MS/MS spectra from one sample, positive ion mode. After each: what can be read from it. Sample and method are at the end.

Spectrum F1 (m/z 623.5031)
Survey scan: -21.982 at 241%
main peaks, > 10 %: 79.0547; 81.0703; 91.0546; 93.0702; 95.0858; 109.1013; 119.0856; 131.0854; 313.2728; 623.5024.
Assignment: Peaks explained: 131.0854 C10H11+, 95.0858 C7H11+, 91.0546 C7H7+, 81.0703 C6H9+. C41H67O4+; most likely C41H68O5 as [M+H-H2O]+. No structure assigned. Retention 958 s. Collision energy 25.

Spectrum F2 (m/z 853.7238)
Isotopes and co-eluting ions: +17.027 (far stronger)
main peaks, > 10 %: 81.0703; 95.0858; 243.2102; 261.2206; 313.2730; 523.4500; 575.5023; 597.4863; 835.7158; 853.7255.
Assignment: Fragments: 597.4863 C39H65O4+, 575.5023 C37H67O4+, 313.2730 C19H37O3+. The ion is C55H97O6+. Retention 959 s. Collision energy 25.

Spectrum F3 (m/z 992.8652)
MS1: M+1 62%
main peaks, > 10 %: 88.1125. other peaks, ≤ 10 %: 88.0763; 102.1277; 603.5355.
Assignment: No confident match or formula. Retention 971 s. Collision energy 25.

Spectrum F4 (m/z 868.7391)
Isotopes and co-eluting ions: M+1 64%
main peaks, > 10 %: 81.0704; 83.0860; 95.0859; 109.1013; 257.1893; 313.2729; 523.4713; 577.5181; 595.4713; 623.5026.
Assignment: Main product ions: 595.4713 C39H63O4+, 523.4713 C33H63O4+. [M+NH4]+ of TG 52:6, C55H94O6 (rule-based lipid annotation). Retention 960 s. Collision energy 25.

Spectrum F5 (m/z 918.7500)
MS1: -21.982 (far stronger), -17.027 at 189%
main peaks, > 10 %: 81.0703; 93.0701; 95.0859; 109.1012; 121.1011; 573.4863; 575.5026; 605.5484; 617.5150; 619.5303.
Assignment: The ion is C57H101NNaO6+. Another ion of the same compound would help confirm this. Retention 958 s. Collision energy 25.

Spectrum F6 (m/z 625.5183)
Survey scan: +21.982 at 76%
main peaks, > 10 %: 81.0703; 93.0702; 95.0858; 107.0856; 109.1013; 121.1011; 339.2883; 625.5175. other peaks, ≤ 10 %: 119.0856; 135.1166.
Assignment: Fragment formulas: 121.1011 C9H13+, 109.1013 C8H13+, 107.0856 C8H11+, 95.0858 C7H11+, 93.0702 C7H9+, 81.0703 C6H9+. The ion is C41H69O4+. Likely class: Glycerolipids. Retention 961 s. Collision energy 25.

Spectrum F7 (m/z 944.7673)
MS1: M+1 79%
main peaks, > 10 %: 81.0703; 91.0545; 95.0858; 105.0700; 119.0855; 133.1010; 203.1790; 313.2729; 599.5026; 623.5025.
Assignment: Assigned ions: 623.5025 C41H67O4+, 599.5026 C39H67O4+, 203.1790 C15H23+, 95.0858 C7H11+, 91.0545 C7H7+, 81.0703 C6H9+. Lipid: TG 58:10 (C61H98O6, [M+NH4]+). Retention 955 s. Collision energy 25.

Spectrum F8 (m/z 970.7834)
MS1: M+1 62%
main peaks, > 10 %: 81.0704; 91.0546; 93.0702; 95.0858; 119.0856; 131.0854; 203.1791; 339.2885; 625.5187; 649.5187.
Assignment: Main product ions: 649.5187 C43H69O4+, 625.5187 C41H69O4+, 339.2885 C21H39O3+. triacylglycerol; TG 60:11; C63H100O6; [M+NH4]+. Sum composition; the individual chains are not resolved. Retention 954 s. Collision energy 25.

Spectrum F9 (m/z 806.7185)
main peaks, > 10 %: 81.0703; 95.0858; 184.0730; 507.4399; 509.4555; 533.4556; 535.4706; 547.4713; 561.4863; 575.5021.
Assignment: Main product ions: 575.5021 C37H67O4+, 533.4556 C34H61O4+, 509.4555 C32H61O4+, 507.4399 C32H59O4+. triacylglycerol; TG 47:2; C50H92O6; [M+NH4]+. Sum composition; the individual chains are not resolved. Retention 955 s. Collision energy 25.

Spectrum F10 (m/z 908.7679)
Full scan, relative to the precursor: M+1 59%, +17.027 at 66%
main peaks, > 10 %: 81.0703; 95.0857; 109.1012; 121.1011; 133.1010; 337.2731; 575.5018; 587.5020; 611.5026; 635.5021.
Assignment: Fragment formulas: 587.5020 C38H67O4+, 81.0703 C6H9+. triacylglycerol; TG 55:7; C58H98O6; [M+NH4]+. Only the total of carbons and double bonds is known. Retention 957 s. Collision energy 25.

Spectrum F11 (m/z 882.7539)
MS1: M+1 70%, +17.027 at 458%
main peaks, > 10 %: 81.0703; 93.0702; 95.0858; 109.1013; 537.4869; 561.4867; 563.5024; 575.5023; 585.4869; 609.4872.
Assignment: Fragment formulas: 609.4872 C40H65O4+, 575.5023 C37H67O4+, 561.4867 C36H65O4+, 95.0858 C7H11+. [M+NH4]+ of TG 53:6, C56H96O6 (rule-based lipid annotation). Only the total of carbons and double bonds is known. Retention 959 s. Collision energy 25.

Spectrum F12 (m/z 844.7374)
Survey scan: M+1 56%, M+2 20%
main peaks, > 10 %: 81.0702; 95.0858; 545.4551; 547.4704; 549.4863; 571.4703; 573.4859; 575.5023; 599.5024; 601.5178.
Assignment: Fragments: 599.5024 C39H67O4+, 575.5023 C37H67O4+, 95.0858 C7H11+. Lipid: TG 50:4 (C53H94O6, [M+NH4]+). Sum composition; the individual chains are not resolved. Retention 956 s. Collision energy 25.

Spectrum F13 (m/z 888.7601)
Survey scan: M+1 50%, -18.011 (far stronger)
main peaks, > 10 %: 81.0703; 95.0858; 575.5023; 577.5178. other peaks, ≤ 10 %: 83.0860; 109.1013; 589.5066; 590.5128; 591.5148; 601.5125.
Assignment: Main product ions: 577.5178 C37H69O4+, 575.5023 C37H67O4+. Ion formula probably C55H102NO7+. Retention 966 s. Collision energy 25.

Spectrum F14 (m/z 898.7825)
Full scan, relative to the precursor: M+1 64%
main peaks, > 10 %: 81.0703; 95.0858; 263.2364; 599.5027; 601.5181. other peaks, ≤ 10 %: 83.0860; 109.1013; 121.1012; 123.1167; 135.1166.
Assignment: Assigned ions: 601.5181 C39H69O4+, 599.5027 C39H67O4+, 95.0858 C7H11+, 81.0703 C6H9+. [M+NH4]+ of TG 54:5, C57H100O6 (rule-based lipid annotation). Sum composition; the individual chains are not resolved. Retention 974 s. Collision energy 25.

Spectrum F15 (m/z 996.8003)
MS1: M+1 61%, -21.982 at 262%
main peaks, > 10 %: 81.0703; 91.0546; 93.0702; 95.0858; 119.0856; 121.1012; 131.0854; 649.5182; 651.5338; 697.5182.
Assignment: Main product ions: 651.5338 C43H71O4+, 649.5182 C43H69O4+. Ion formula probably C65H106NO6+. Retention 959 s. Collision energy 25.

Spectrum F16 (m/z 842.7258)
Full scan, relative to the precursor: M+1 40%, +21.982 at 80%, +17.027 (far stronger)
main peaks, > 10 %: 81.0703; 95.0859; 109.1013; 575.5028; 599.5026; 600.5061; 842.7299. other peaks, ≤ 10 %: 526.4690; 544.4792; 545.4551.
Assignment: Fragments: 599.5026 C39H67O4+, 575.5028 C37H67O4+, 95.0859 C7H11+. Level 3: TG 50:5 | C53H92O6 | [M+NH4]+. Only the total of carbons and double bonds is known. Retention 963 s. Collision energy 25.

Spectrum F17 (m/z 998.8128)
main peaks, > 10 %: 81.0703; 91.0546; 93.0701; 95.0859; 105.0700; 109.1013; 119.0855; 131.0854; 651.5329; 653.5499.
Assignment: Main product ions: 653.5499 C43H73O4+, 95.0859 C7H11+, 81.0703 C6H9+. triacylglycerol; TG 62:11; C65H104O6; [M+NH4]+. Only the total of carbons and double bonds is known. Retention 975 s. Collision energy 25.

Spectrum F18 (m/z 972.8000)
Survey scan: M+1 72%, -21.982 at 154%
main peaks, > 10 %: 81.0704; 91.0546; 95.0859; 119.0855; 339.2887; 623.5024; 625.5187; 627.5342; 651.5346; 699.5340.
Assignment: Peaks explained: 627.5342 C41H71O4+, 625.5187 C41H69O4+, 623.5024 C41H67O4+, 95.0859 C7H11+. C63H106NO6+; most likely C63H102O6 as [M+NH4]+. No structure assigned. Likely class: Glycerolipids. Retention 969 s. Collision energy 25.

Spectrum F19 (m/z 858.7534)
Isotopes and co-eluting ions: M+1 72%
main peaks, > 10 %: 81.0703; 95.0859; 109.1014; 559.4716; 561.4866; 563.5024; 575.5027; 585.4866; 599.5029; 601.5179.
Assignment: Main product ions: 599.5029 C39H67O4+, 563.5024 C36H67O4+, 561.4866 C36H65O4+. [M+NH4]+ of TG 51:4, C54H96O6 (rule-based lipid annotation). Sum composition; the individual chains are not resolved. Retention 969 s. Collision energy 25.

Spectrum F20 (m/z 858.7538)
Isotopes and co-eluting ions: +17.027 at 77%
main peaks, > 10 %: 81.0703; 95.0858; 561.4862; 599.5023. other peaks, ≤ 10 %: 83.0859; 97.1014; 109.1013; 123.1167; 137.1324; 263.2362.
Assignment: Fragments: 599.5023 C39H67O4+, 95.0858 C7H11+, 81.0703 C6H9+. [M+NH4]+ of TG 51:4, C54H96O6 (rule-based lipid annotation). Sum composition; the individual chains are not resolved. Retention 956 s. Collision energy 25.

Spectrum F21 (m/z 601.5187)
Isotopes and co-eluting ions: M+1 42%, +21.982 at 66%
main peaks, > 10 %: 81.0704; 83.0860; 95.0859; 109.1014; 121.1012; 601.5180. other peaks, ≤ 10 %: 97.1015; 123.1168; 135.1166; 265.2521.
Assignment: Main product ions: 109.1014 C8H13+, 95.0859 C7H11+, 81.0704 C6H9+. The ion is C39H69O4+. Retention 969 s. Collision energy 25.

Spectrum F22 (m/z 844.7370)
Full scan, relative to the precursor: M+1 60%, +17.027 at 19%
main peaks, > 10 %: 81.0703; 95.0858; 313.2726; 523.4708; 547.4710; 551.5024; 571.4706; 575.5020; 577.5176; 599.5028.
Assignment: Assigned ions: 577.5176 C37H69O4+, 575.5020 C37H67O4+, 551.5024 C35H67O4+, 547.4710 C35H63O4+, 523.4708 C33H63O4+, 95.0858 C7H11+. Level 3: TG 50:4 | C53H94O6 | [M+NH4]+. Retention 962 s. Collision energy 25.

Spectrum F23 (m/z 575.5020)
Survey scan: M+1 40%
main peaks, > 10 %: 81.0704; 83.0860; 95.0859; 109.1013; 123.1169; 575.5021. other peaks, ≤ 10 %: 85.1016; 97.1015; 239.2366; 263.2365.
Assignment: Fragments: 109.1013 C8H13+, 95.0859 C7H11+, 81.0704 C6H9+. The ion is C37H67O4+. Retention 970 s. Collision energy 25.

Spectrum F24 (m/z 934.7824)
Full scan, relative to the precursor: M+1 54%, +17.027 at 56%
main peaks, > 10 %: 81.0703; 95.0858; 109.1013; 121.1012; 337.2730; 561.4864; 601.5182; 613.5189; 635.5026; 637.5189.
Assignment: Fragments: 637.5189 C42H69O4+, 601.5182 C39H69O4+, 95.0858 C7H11+, 81.0703 C6H9+. Lipid: TG 57:8 (C60H100O6, [M+NH4]+). Retention 959 s. Collision energy 25.

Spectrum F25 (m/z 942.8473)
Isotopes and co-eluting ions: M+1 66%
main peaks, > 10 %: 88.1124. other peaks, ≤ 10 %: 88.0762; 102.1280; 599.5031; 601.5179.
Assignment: No annotation. Retention 971 s. Collision energy 25.

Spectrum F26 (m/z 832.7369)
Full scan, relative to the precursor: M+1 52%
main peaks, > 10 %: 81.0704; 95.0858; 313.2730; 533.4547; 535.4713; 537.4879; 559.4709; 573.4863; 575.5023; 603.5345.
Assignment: Fragments: 575.5023 C37H67O4+, 573.4863 C37H65O4+, 559.4709 C36H63O4+, 537.4879 C34H65O4+, 535.4713 C34H63O4+, 95.0858 C7H11+. Level 3: TG 49:3 | C52H94O6 | [M+NH4]+. Sum composition; the individual chains are not resolved. Retention 967 s. Collision energy 25.

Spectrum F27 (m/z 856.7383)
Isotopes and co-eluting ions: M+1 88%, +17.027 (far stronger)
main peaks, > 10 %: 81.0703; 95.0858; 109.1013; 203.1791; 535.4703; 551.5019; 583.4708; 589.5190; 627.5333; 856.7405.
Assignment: Fragments: 627.5333 C41H71O4+, 589.5190 C38H69O4+, 583.4708 C38H63O4+, 109.1013 C8H13+, 95.0858 C7H11+, 81.0703 C6H9+. Lipid: TG 51:5 (C54H94O6, [M+NH4]+). Retention 963 s. Collision energy 25.

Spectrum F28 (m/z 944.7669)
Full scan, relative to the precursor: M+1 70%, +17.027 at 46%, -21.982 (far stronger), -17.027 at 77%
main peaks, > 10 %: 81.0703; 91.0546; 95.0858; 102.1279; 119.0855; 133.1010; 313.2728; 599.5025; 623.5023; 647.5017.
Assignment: Peaks explained: 623.5023 C41H67O4+, 599.5025 C39H67O4+, 81.0703 C6H9+. The ion is C61H102NO6+. Likely class: Glycerolipids. Retention 962 s. Collision energy 25.

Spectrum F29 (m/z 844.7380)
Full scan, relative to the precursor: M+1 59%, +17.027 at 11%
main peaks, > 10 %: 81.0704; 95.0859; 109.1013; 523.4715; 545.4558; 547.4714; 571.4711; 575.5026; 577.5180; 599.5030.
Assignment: Fragment formulas: 577.5180 C37H69O4+, 571.4711 C37H63O4+, 547.4714 C35H63O4+. triacylglycerol; TG 50:4; C53H94O6; [M+NH4]+. Retention 969 s. Collision energy 25.

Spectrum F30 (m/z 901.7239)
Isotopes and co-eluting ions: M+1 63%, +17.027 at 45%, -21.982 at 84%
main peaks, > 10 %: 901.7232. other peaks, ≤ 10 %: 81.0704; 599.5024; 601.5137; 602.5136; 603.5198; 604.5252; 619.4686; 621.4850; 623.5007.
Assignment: Fragments: 621.4850 C39H66NaO4+, 619.4686 C39H64NaO4+. C57H98NaO6+; most likely C57H98O6 as [M+Na]+. No structure assigned. Likely class: Glycerolipids. Retention 960 s. Collision energy 25.

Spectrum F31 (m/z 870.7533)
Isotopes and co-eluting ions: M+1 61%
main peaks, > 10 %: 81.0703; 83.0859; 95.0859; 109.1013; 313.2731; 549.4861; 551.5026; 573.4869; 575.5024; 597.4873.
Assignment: Peaks explained: 597.4873 C39H65O4+, 575.5024 C37H67O4+, 573.4869 C37H65O4+, 551.5026 C35H67O4+. Level 3: TG 52:5 | C55H96O6 | [M+NH4]+. Retention 971 s. Collision energy 25.

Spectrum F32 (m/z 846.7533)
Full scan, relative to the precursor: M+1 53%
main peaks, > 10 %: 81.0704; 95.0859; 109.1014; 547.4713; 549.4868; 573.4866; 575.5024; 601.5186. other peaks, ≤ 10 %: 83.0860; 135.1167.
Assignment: Peaks explained: 601.5186 C39H69O4+, 575.5024 C37H67O4+, 549.4868 C35H65O4+, 547.4713 C35H63O4+. Lipid: TG 50:3 (C53H96O6, [M+NH4]+). Sum composition; the individual chains are not resolved. Retention 969 s. Collision energy 25.

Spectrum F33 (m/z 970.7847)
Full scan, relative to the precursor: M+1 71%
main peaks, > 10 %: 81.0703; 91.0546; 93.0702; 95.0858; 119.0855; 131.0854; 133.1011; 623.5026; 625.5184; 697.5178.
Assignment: Peaks explained: 625.5184 C41H69O4+, 623.5026 C41H67O4+, 131.0854 C10H11+, 95.0858 C7H11+, 91.0546 C7H7+, 81.0703 C6H9+. The ion is C63H104NO6+. Retention 962 s. Collision energy 25.

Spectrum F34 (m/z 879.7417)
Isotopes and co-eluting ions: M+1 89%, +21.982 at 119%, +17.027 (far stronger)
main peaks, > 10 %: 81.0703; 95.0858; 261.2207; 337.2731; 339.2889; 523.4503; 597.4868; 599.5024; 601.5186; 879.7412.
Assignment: Fragment formulas: 599.5024 C39H67O4+, 597.4868 C39H65O4+, 261.2207 C18H29O+, 95.0858 C7H11+. C57H99O6+; most likely C57H98O6 as [M+H]+. No structure assigned. Likely class: Glycerolipids. Retention 960 s. Collision energy 25.

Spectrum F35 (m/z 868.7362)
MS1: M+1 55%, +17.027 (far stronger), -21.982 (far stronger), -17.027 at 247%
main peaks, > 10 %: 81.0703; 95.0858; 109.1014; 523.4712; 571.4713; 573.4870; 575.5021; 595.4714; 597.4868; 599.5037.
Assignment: Fragment formulas: 571.4713 C37H63O4+, 523.4712 C33H63O4+, 95.0858 C7H11+. Ion formula probably C55H98NO6+. Retention 971 s. Collision energy 25.

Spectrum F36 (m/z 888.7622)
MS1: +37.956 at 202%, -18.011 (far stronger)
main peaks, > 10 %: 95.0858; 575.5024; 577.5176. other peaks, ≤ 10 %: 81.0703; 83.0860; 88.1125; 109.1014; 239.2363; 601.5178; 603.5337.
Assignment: Assigned ions: 577.5176 C37H69O4+, 575.5024 C37H67O4+. Ion formula probably C55H102NO7+. Retention 959 s. Collision energy 25.

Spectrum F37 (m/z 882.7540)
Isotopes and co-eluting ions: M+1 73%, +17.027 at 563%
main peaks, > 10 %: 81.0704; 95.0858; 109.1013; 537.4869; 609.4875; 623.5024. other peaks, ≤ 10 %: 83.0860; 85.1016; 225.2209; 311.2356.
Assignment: [M+NH4]+ of TG 53:6, C56H96O6 (rule-based lipid annotation). Only the total of carbons and double bonds is known. Retention 967 s. Collision energy 25.

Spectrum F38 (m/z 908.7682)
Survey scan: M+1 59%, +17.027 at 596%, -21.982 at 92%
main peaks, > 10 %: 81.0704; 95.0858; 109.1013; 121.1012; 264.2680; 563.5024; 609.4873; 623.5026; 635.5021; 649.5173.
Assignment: Fragments: 563.5024 C36H67O4+, 95.0858 C7H11+. Lipid: TG 55:7 (C58H98O6, [M+NH4]+). Sum composition; the individual chains are not resolved. Retention 970 s. Collision energy 25.

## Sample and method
Sample origin: Mus musculus
Mass spectrometer: Thermo Q Exactive Plus Orbitrap
Study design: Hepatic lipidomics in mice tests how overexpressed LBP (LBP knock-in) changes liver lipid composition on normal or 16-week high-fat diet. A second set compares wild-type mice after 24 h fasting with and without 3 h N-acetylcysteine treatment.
Run details: material: liver; method: positive mode, reversed phase C18; treatment: 24 h fasting then N-acetylcysteine; genotype: wild type; time: 3 h NAC
Title: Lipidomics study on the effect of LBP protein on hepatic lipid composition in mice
